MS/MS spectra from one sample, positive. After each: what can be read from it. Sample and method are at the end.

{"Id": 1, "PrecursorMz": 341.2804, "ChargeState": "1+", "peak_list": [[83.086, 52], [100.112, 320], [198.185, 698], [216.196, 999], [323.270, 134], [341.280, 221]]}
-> C19H36N2O3, seen as [M+H]+. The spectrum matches CUDA (internal standard), O=C(O)CCCCCCCCCCCN=C(O)NC1CCCCC1 (MSI level 2). Branching and double-bond position are not determined by this spectrum. Class: Lipids and lipid-like molecules / Fatty Acyls. Retention time: 0.7 min. Collision energy 30.
Peak assignments: 341.280 C19H37N2O3+ precursor; 323.270 C19H35N2O2+ loss of H2O; 216.196 C12H26NO2+ loss of C7H11NO; 198.185 C12H24NO+ loss of C7H13NO2; 100.112 C6H14N+; 83.086 C6H11+

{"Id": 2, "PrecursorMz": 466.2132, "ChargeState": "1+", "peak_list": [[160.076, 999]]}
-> Not annotated. Retention time: 1.0 min. Collision energy 30.

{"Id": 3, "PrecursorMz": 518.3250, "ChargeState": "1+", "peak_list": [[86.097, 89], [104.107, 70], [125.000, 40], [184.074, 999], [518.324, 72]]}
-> Fragments are those of a lysophosphatidylcholine. Mass fits LPC 18:3, C26H48NO7P, as [M+H]+. Retention time: 0.8 min. Collision energy 30.
Peak assignments: 518.324 C26H49NO7P+ precursor; 184.074 C5H15NO4P+; 125.000 C2H6O4P+; 104.107 C5H14NO+; 86.097 C5H12N+

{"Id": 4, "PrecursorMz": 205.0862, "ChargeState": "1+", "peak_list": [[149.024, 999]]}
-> The ion is C12H13O3+. Estimated probability 0.96. Retention time: 0.6 min. Collision energy 30.
Peak assignments: 149.024 C8H5O3+ loss of C4H8

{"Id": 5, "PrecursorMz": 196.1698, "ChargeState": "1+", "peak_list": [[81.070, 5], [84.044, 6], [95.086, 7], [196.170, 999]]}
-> The ion is C12H22NO+. Estimated probability 1.00. Retention time: 1.2 min. Collision energy 30.
Peak assignments: 196.170 C12H22NO+ precursor; 95.086 C7H11+ loss of C5H11NO; 84.044 C4H6NO+ loss of C8H16; 81.070 C6H9+ loss of C6H13NO

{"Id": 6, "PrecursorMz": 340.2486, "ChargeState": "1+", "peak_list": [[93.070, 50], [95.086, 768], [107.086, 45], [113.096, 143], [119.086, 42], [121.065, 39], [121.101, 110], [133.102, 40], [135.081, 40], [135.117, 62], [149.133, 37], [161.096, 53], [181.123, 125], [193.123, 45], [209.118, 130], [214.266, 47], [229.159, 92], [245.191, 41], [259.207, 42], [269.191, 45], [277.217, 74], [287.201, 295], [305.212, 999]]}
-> Ion C19H34NO4+, likely [M+NH4]+ of C19H30O4; structure open. Estimated probability 0.98. Retention time: 0.6 min. Collision energy 30.
Peak assignments: 305.212 C19H29O3+ loss of H2O + NH3; 287.201 C19H27O2+ loss of 2 H2O + NH3; 277.217 C18H29O2+ loss of CH5NO2; 269.191 C19H25O+ loss of H9NO3; 245.191 C17H25O+ loss of C2H9NO3; 229.159 C16H21O+ loss of C3H13NO3; 209.118 C12H17O3+ loss of C7H17NO; 193.123 C12H17O2+ loss of C7H17NO2; 181.123 C11H17O2+ loss of C8H17NO2; 161.096 C11H13O+ loss of C8H21NO3; 135.117 C10H15+; 135.081 C9H11O+; 119.086 C9H11+; 113.096 C7H13O+; 107.086 C8H11+; 95.086 C7H11+; 93.070 C7H9+

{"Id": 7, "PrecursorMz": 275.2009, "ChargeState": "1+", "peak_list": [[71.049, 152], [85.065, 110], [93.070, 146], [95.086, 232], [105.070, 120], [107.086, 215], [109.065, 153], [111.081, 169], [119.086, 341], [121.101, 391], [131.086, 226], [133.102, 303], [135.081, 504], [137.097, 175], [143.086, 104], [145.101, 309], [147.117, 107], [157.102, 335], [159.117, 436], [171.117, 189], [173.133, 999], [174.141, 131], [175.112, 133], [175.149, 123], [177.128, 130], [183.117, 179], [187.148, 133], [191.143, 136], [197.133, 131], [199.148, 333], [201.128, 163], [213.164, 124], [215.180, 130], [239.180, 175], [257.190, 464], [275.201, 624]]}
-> The ion is C18H27O2+. Likely class: Prenol lipids. Estimated probability 1.00. Retention time: 0.6 min. Collision energy 30.
Peak assignments: 275.201 C18H27O2+ precursor; 257.190 C18H25O+ loss of H2O; 239.180 C18H23+ loss of 2 H2O; 215.180 C16H23+ loss of C2H4O2; 213.164 C16H21+ loss of C2H6O2; 201.128 C14H17O+ loss of C4H10O; 199.148 C15H19+ loss of C3H8O2; 197.133 C15H17+ loss of C3H10O2; 191.143 C13H19O+ loss of C5H8O; 187.148 C14H19+ loss of C4H8O2; 177.128 C12H17O+ loss of C6H10O; 175.149 C13H19+ loss of C5H8O2; 175.112 C12H15O+ loss of C6H12O; 174.141 C13H18+•; 173.133 C13H17+ loss of C5H10O2; 171.117 C13H15+ loss of C5H12O2; 159.117 C12H15+ loss of C6H12O2; 157.102 C12H13+ loss of C6H14O2; 147.117 C11H15+ loss of C7H12O2; 145.101 C11H13+ loss of C7H14O2; 143.086 C11H11+ loss of C7H16O2; 137.097 C9H13O+ loss of C9H14O; 135.081 C9H11O+ loss of C9H16O; 133.102 C10H13+ loss of C8H14O2; 131.086 C10H11+ loss of C8H16O2; 119.086 C9H11+ loss of C9H16O2; 111.081 C7H11O+ loss of C11H16O; 109.065 C7H9O+ loss of C11H18O; 107.086 C8H11+ loss of C10H16O2; 105.070 C8H9+ loss of C10H18O2; 95.086 C7H11+ loss of C11H16O2; 93.070 C7H9+ loss of C11H18O2; 85.065 C5H9O+ loss of C13H18O; 71.049 C4H7O+

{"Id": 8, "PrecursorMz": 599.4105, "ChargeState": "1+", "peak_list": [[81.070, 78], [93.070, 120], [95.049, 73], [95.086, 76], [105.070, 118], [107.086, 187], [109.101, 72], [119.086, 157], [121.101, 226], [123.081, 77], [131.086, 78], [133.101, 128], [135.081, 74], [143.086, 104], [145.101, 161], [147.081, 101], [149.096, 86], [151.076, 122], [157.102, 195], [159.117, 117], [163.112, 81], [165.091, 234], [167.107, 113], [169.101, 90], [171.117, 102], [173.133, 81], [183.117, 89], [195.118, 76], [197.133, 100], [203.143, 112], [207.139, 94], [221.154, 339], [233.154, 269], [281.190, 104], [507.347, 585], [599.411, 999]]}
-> The ion is C40H55O4+. Likely class: Prenol lipids. Estimated probability 0.99. Retention time: 0.8 min. Collision energy 30.
Peak assignments: 599.411 C40H55O4+ precursor; 507.347 C33H47O4+ loss of C7H8; 281.190 C20H25O+; 233.154 C15H21O2+; 221.154 C14H21O2+; 207.139 C13H19O2+; 203.143 C14H19O+; 197.133 C15H17+; 195.118 C15H15+; 183.117 C14H15+; 173.133 C13H17+; 171.117 C13H15+; 169.101 C13H13+; 167.107 C10H15O2+; 165.091 C10H13O2+; 163.112 C11H15O+; 159.117 C12H15+; 157.102 C12H13+; 151.076 C9H11O2+; 149.096 C10H13O+; 147.081 C10H11O+; 145.101 C11H13+; 143.086 C11H11+; 135.081 C9H11O+; 133.101 C10H13+; 131.086 C10H11+; 123.081 C8H11O+; 119.086 C9H11+; 109.101 C8H13+; 107.086 C8H11+; 105.070 C8H9+; 95.086 C7H11+; 95.049 C6H7O+; 93.070 C7H9+; 81.070 C6H9+

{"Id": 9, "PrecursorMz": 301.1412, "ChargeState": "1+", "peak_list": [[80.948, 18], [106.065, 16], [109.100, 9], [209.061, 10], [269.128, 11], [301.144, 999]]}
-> Not annotated. Retention time: 0.8 min. Collision energy 30.

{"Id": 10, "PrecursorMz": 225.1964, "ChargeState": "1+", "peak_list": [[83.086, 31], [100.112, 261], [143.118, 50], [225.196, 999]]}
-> Dicyclohexylurea, O=C(NC1CCCCC1)NC1CCCCC1; C13H24N2O, [M+H]+. No standard was run. Likely class: Organic carbonic acids and derivatives. Estimated probability 0.98. Retention time: 0.7 min. Collision energy 30.
Peak assignments: 225.196 C13H25N2O+ precursor; 143.118 C7H15N2O+ loss of C6H10; 100.112 C6H14N+ loss of C7H11NO; 83.086 C6H11+ loss of C7H14N2O
Candidates for C13H24N2O [M+H]+, with the chance of each: Dicyclohexylurea, O=C(NC1CCCCC1)NC1CCCCC1 (98%); none of these (2%)

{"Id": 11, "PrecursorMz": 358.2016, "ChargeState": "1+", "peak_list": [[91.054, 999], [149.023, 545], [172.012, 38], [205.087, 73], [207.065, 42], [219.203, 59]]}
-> Ion C21H28NO4+, likely [M+NH4]+ of C21H24O4; structure open. Likely class: Benzene and substituted derivatives. Estimated probability 0.99. Retention time: 1.1 min. Collision energy 30.
Peak assignments: 207.065 C11H11O4+ loss of C10H17N; 205.087 C12H13O3+ loss of C9H15NO; 149.023 C8H5O3+; 91.054 C7H7+
Candidates for C21H24O4 [M+NH4]+, with the chance of each: 1-O-butyl 2-O-(1-phenylpropyl) benzene-1,2-dicarboxylate, CCCCOC(=O)c1ccccc1C(=O)OC(CC)c1ccccc1 (11%); 1-O-butyl 2-O-(3-phenylpropyl) benzene-1,2-dicarboxylate, CCCCOC(=O)c1ccccc1C(=O)OCCCc1ccccc1 (6%); 1-O-butyl 3-O-(3-phenylpropyl) benzene-1,3-dicarboxylate, CCCCOC(=O)c1cccc(C(=O)OCCCc2ccccc2)c1 (3%); none of these (80%)

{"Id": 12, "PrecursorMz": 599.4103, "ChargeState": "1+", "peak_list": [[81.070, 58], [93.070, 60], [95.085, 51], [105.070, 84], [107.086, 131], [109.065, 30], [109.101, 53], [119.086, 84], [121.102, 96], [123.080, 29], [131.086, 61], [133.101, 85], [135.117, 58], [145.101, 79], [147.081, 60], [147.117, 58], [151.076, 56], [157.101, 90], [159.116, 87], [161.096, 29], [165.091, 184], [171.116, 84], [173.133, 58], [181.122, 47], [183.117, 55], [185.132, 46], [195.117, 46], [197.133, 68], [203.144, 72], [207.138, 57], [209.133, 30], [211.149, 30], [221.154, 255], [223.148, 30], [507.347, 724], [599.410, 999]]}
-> The ion is C40H55O4+. Likely class: Prenol lipids. Estimated probability 0.99. Retention time: 1.1 min. Collision energy 30.
Peak assignments: 599.410 C40H55O4+ precursor; 507.347 C33H47O4+ loss of C7H8; 223.148 C17H19+; 221.154 C14H21O2+; 211.149 C16H19+; 209.133 C16H17+; 207.138 C13H19O2+; 203.144 C14H19O+; 197.133 C15H17+; 195.117 C15H15+; 185.132 C14H17+; 183.117 C14H15+; 181.122 C11H17O2+; 173.133 C13H17+; 171.116 C13H15+; 165.091 C10H13O2+; 157.101 C12H13+; 151.076 C9H11O2+; 147.117 C11H15+; 147.081 C10H11O+; 145.101 C11H13+; 135.117 C10H15+; 133.101 C10H13+; 131.086 C10H11+; 119.086 C9H11+; 109.101 C8H13+; 109.065 C7H9O+; 107.086 C8H11+; 105.070 C8H9+; 95.085 C7H11+; 93.070 C7H9+; 81.070 C6H9+

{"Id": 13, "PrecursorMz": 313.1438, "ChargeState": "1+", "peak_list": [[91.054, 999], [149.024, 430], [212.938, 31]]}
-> [M+H]+ of C19H20O4: Benzyl butyl phthalate, CCCCOC(=O)c1ccccc1C(=O)OCc1ccccc1, or an isomer much like it. Likely class: Benzene and substituted derivatives. Estimated probability 0.97. Retention time: 1.1 min. Collision energy 30.
Peak assignments: 149.024 C8H5O3+ loss of C11H16O; 91.054 C7H7+
Candidates for C19H20O4 [M+H]+, with the chance of each: Benzyl butyl phthalate, CCCCOC(=O)c1ccccc1C(=O)OCc1ccccc1 (97%); none of these (3%)

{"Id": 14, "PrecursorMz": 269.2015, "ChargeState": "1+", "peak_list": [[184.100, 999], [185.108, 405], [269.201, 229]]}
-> Neutral formula C18H24N2 ([M+H]+); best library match 6PPD, SMILES CC(C)CC(C)Nc1ccc(Nc2ccccc2)cc1. Retention time: 1.2 min. Collision energy 30.
Peak assignments: 269.201 C18H25N2+ precursor; 185.108 C12H13N2+ loss of C6H12; 184.100 C12H12N2+•

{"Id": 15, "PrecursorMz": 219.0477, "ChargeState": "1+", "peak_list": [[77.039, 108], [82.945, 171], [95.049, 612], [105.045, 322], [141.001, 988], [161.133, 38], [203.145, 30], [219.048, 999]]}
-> Ion C12H11O2S+, likely [M+H]+ of C12H10O2S; structure open. Estimated probability 0.98. Retention time: 0.8 min. Collision energy 30.
Peak assignments: 219.048 C12H11O2S+ precursor; 141.001 C6H5O2S+ loss of C6H6; 95.049 C6H7O+ loss of C6H4OS; 77.039 C6H5+ loss of C6H6O2S
Candidates for C12H10O2S [M+H]+, with the chance of each: Diphenylsulfone, O=S(=O)(c1ccccc1)c1ccccc1 (44%); none of these (56%)

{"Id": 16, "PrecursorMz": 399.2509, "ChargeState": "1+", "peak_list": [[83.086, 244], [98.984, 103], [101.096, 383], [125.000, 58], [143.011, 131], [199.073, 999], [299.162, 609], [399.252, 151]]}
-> Level 2: Tri(butoxyethyl)phosphate | C18H39O7P | [M+H]+ | CCCCOCCOP(=O)(OCCOCCCC)OCCOCCCC. Compound class: Organic phosphoric acids and derivatives. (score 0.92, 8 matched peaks). Retention time: 1.2 min. Collision energy 30.
Peak assignments: 399.252 C18H40O7P+ precursor; 299.162 C12H28O6P+ loss of C6H12O; 199.073 C6H16O5P+; 143.011 C2H8O5P+; 125.000 C2H6O4P+; 101.096 C6H13O+; 98.984 H4O4P+; 83.086 C6H11+

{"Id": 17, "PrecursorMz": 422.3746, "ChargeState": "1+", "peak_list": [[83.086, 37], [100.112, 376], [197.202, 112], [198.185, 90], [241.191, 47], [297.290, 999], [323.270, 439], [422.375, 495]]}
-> Ion C25H48N3O2+, likely [M+H]+ of C25H47N3O2; structure open. Estimated probability 0.98. Retention time: 1.0 min. Collision energy 30.
Peak assignments: 422.375 C25H48N3O2+ precursor; 323.270 C19H35N2O2+ loss of C6H13N; 297.290 C18H37N2O+ loss of C7H11NO; 241.191 C13H25N2O2+ loss of C12H23N; 198.185 C12H24NO+; 197.202 C12H25N2+; 100.112 C6H14N+
Candidates for C25H47N3O2 [M+H]+, with the chance of each: O=C(CCCCCCCCCCCNC(=O)NC1CCCCC1)NC1CCCCC1 (in silico) (23%); none of these (77%)

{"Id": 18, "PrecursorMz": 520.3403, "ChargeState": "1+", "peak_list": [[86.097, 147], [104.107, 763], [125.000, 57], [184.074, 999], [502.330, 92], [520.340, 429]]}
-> lysophosphatidylcholine; LPC 18:2; C26H50NO7P; [M+H]+. Retention time: 1.1 min. Collision energy 30.
Peak assignments: 520.340 C26H51NO7P+ precursor; 502.330 C26H49NO6P+ loss of H2O; 184.074 C5H15NO4P+; 125.000 C2H6O4P+; 104.107 C5H14NO+; 86.097 C5H12N+

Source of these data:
Sample origin: Arabidopsis thaliana
Acquired on: Thermo Q Exactive HF hybrid Orbitrap
Method: lipidomics, CSH C18, positive mode
Material: plant tissue
Title: Arabidopsis Nit1 knockout metabolomics
Repository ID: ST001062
